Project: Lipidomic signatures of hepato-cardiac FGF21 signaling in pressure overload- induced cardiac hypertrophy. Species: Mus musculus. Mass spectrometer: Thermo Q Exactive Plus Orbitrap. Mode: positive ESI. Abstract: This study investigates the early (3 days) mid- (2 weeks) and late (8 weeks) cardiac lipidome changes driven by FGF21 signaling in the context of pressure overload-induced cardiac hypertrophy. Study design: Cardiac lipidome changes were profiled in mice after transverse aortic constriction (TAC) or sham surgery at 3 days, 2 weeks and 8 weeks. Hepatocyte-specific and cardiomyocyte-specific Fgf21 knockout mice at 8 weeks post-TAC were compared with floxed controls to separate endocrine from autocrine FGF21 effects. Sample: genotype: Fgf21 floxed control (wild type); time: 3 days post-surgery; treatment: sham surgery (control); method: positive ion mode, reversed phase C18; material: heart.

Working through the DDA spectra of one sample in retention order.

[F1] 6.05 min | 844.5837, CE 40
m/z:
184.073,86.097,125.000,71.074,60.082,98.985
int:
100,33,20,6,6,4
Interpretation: Ion formula C47H84NNaO8P+; adduct and structure open. Another ion of the same compound would help confirm this.
Annotated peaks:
86.097: C5H12N+
60.082: C3H10N+

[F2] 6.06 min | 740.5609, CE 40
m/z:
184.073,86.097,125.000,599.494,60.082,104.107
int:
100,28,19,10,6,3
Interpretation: ether phosphatidylcholine; PC O-34:4; C42H78NO7P; [M+H]+.
Annotated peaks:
184.073: C5H15NO4P+
125.000: C2H6O4P+
86.097: C5H12N+
60.082: C3H10N+

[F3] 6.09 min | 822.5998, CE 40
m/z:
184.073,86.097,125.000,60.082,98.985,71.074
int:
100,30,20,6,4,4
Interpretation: Ion formula C47H85NO8P+; adduct and structure open. Likely class: Glycerophospholipids.
Annotated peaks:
184.073: C5H15NO4P+
125.000: C2H6O4P+
98.985: H4O4P+
86.097: C5H12N+
60.082: C3H10N+

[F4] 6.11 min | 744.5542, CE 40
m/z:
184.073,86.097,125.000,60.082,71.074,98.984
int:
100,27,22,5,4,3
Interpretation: Ion formula C41H79NO8P+; adduct and structure open. Likely class: Glycerophospholipids.
Annotated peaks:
184.073: C5H15NO4P+
125.000: C2H6O4P+
86.097: C5H12N+
60.082: C3H10N+

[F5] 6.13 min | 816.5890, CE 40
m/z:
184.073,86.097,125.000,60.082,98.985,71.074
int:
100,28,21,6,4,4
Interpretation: Level 3: PC O-40:8 | C48H82NO7P | [M+H]+.
Annotated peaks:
184.073: C5H15NO4P+
125.000: C2H6O4P+
98.985: H4O4P+
86.097: C5H12N+
60.082: C3H10N+

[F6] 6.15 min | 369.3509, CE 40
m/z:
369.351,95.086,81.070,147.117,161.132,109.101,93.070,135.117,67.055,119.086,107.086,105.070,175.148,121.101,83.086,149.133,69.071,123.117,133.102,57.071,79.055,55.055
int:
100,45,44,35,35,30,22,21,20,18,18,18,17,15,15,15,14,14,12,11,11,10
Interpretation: Ion formula C27H45+; adduct and structure open.
Annotated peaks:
369.351: C27H45+ precursor
175.148: C13H19+
161.132: C12H17+
149.133: C11H17+
147.117: C11H15+
135.117: C10H15+
133.102: C10H13+
123.117: C9H15+
121.101: C9H13+
119.086: C9H11+
109.101: C8H13+
107.086: C8H11+
105.070: C8H9+
95.086: C7H11+
93.070: C7H9+
83.086: C6H11+
81.070: C6H9+
79.055: C6H7+
69.071: C5H9+
67.055: C5H7+
57.071: C4H9+
55.055: C4H7+

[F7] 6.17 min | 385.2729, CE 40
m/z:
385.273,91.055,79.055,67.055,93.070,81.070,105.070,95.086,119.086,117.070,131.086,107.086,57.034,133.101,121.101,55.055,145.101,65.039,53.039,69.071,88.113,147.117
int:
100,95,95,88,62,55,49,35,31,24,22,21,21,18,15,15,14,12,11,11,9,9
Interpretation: Ion formula C25H37O3+; adduct and structure open.
Annotated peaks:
385.273: C25H37O3+ precursor
147.117: C11H15+
145.101: C11H13+
133.101: C10H13+
131.086: C10H11+
121.101: C9H13+
119.086: C9H11+
117.070: C9H9+
107.086: C8H11+
105.070: C8H9+
95.086: C7H11+
93.070: C7H9+
91.055: C7H7+
81.070: C6H9+
79.055: C6H7+
69.071: C5H9+
67.055: C5H7+
65.039: C5H5+
57.034: C3H5O+
55.055: C4H7+
53.039: C4H5+

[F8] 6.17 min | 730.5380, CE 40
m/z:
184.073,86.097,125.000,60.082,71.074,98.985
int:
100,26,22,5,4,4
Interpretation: Level 3: PC 32:2 | C40H76NO8P | [M+H]+.
Annotated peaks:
184.073: C5H15NO4P+
125.000: C2H6O4P+
86.097: C5H12N+
60.082: C3H10N+

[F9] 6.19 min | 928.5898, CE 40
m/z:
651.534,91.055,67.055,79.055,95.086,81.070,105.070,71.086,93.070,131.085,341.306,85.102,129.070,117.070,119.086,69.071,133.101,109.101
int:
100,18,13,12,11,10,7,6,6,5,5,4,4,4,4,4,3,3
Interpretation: Level 3: PI 40:6 | C49H83O13P | [M+NH4]+.
Annotated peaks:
341.306: C21H41O3+
131.085: C10H11+
129.070: C10H9+
105.070: C8H9+
95.086: C7H11+
93.070: C7H9+
91.055: C7H7+
85.102: C6H13+
81.070: C6H9+
79.055: C6H7+
71.086: C5H11+
67.055: C5H7+

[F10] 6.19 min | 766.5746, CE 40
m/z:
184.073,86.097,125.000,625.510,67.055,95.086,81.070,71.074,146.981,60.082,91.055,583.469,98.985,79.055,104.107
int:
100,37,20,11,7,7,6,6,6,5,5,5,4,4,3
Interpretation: Ion formula C44H81NO7P+; adduct and structure open. Likely class: Glycerophospholipids.
Annotated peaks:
583.469: C31H68O7P+
184.073: C5H15NO4P+
125.000: C2H6O4P+
98.985: H4O4P+
95.086: C7H11+
91.055: C7H7+
86.097: C5H12N+
81.070: C6H9+
67.055: C5H7+
60.082: C3H10N+

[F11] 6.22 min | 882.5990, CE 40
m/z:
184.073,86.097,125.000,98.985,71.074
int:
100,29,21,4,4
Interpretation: phosphatidylcholine; PC 44:10; C52H84NO8P; [M+H]+.
Annotated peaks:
184.073: C5H15NO4P+
125.000: C2H6O4P+
98.985: H4O4P+
86.097: C5H12N+

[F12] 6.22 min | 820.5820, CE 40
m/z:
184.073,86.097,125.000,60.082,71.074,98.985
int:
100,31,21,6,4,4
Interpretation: Ion formula C47H83NO8P+; adduct and structure open.
Annotated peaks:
184.073: C5H15NO4P+
125.000: C2H6O4P+
98.985: H4O4P+
86.097: C5H12N+
60.082: C3H10N+

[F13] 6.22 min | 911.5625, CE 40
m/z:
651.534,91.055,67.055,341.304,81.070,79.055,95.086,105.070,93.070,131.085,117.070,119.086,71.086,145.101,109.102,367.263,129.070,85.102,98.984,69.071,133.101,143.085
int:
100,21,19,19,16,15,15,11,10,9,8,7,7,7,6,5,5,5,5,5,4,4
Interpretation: Lipid PI 40:6 (C49H83O13P, [M+H]+); chains and positions are not fixed.
Annotated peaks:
341.304: C21H41O3+
145.101: C11H13+
133.101: C10H13+
131.085: C10H11+
129.070: C10H9+
119.086: C9H11+
117.070: C9H9+
109.102: C8H13+
105.070: C8H9+
98.984: H4O4P+
95.086: C7H11+
93.070: C7H9+
91.055: C7H7+
85.102: C6H13+
81.070: C6H9+
79.055: C6H7+
71.086: C5H11+
69.071: C5H9+
67.055: C5H7+

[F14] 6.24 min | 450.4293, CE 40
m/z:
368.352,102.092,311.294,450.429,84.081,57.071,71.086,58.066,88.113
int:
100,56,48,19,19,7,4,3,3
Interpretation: Ion formula C29H56NO2+; adduct and structure open.
Annotated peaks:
450.429: C29H56NO2+ precursor
368.352: C23H46NO2+
311.294: C20H39O2+
102.092: C5H12NO+
84.081: C5H10N+
71.086: C5H11+
57.071: C4H9+

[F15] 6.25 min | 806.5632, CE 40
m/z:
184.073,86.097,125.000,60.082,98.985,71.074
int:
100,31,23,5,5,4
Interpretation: Lipid PC 38:6 (C46H80NO8P, [M+H]+); chains and positions are not fixed.
Annotated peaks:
184.073: C5H15NO4P+
125.000: C2H6O4P+
98.985: H4O4P+
86.097: C5H12N+
60.082: C3H10N+

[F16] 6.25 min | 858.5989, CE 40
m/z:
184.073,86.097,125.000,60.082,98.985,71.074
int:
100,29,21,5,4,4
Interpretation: phosphatidylcholine; PC 42:8; C50H84NO8P; [M+H]+.
Annotated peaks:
184.073: C5H15NO4P+
125.000: C2H6O4P+
98.985: H4O4P+
86.097: C5H12N+
60.082: C3H10N+

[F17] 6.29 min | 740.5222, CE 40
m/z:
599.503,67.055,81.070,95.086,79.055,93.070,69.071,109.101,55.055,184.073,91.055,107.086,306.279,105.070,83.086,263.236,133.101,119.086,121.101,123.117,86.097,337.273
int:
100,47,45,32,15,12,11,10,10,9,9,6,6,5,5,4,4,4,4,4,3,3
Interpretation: Ion formula C41H75NO8P+; adduct and structure open.
Annotated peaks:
599.503: C39H67O4+
306.279: C20H36NO+
184.073: C5H15NO4P+
133.101: C10H13+
123.117: C9H15+
121.101: C9H13+
119.086: C9H11+
109.101: C8H13+
107.086: C8H11+
105.070: C8H9+
95.086: C7H11+
93.070: C7H9+
91.055: C7H7+
83.086: C6H11+
81.070: C6H9+
79.055: C6H7+
69.071: C5H9+
67.055: C5H7+
55.055: C4H7+

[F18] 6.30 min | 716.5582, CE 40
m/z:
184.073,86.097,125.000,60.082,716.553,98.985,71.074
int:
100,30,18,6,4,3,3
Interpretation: Level 3: PC O-32:2 | C40H78NO7P | [M+H]+.
Annotated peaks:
184.073: C5H15NO4P+
125.000: C2H6O4P+
86.097: C5H12N+
60.082: C3H10N+

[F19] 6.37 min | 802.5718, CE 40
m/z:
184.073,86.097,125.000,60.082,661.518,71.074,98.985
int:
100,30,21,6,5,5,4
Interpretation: The ion is best explained as C47H81NO7P+.
Annotated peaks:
184.073: C5H15NO4P+
125.000: C2H6O4P+
86.097: C5H12N+
60.082: C3H10N+

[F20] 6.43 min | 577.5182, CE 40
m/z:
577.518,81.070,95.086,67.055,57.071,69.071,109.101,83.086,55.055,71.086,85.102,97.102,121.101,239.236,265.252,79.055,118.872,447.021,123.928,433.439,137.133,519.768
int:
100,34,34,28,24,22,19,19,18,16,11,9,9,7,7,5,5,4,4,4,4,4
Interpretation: Ion formula C37H69O4+; adduct and structure open.
Annotated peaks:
577.518: C37H69O4+ precursor
239.236: C16H31O+
137.133: C10H17+
121.101: C9H13+
109.101: C8H13+
97.102: C7H13+
95.086: C7H11+
85.102: C6H13+
83.086: C6H11+
81.070: C6H9+
79.055: C6H7+
71.086: C5H11+
69.071: C5H9+
67.055: C5H7+
57.071: C4H9+
55.055: C4H7+

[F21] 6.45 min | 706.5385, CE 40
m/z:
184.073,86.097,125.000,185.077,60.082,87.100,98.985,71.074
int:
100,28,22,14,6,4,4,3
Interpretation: PC 30:0, C38H76NO8P, [M+H]+; phosphatidylcholine by its class-specific fragments.
Annotated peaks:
184.073: C5H15NO4P+
125.000: C2H6O4P+
86.097: C5H12N+
60.082: C3H10N+

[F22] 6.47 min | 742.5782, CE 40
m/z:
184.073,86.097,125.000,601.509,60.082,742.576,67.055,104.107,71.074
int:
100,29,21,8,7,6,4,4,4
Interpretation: Level 3: PC O-34:3 | C42H80NO7P | [M+H]+.
Annotated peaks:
742.576: C42H81NO7P+ precursor
184.073: C5H15NO4P+
125.000: C2H6O4P+
86.097: C5H12N+
67.055: C5H7+
60.082: C3H10N+

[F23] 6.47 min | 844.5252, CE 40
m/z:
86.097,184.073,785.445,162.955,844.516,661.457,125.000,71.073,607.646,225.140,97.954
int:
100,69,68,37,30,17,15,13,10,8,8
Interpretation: Lipid PC 38:6 (C46H80NO8P, [M+K]+); chains and positions are not fixed. Another ion of the same compound would help confirm this.
Annotated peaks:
162.955: C2H5KO4P+
86.097: C5H12N+

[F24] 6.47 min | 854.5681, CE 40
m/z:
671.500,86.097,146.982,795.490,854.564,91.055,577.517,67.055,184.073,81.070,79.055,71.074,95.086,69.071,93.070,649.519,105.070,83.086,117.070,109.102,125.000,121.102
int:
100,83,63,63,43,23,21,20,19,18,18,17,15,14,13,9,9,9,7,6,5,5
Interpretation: Likely formula C48H82NO8P ([M+Na]+, ion C48H82NNaO8P+).
Annotated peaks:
854.564: C48H82NNaO8P+ precursor
577.517: C35H70NaO4+
184.073: C9H12O4+•
146.982: C2H5NaO4P+
121.102: C9H13+
117.070: C9H9+
109.102: C8H13+
105.070: C8H9+
95.086: C7H11+
93.070: C7H9+
91.055: C7H7+
86.097: C5H12N+
83.086: C6H11+
81.070: C6H9+
79.055: C6H7+
69.071: C5H9+
67.055: C5H7+

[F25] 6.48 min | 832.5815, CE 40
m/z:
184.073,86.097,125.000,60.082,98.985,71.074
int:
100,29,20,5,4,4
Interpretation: Lipid: PC 40:7 (C48H82NO8P, [M+H]+). Only the total of carbons and double bonds is known.
Annotated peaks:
184.073: C5H15NO4P+
125.000: C2H6O4P+
98.985: H4O4P+
86.097: C5H12N+
60.082: C3H10N+
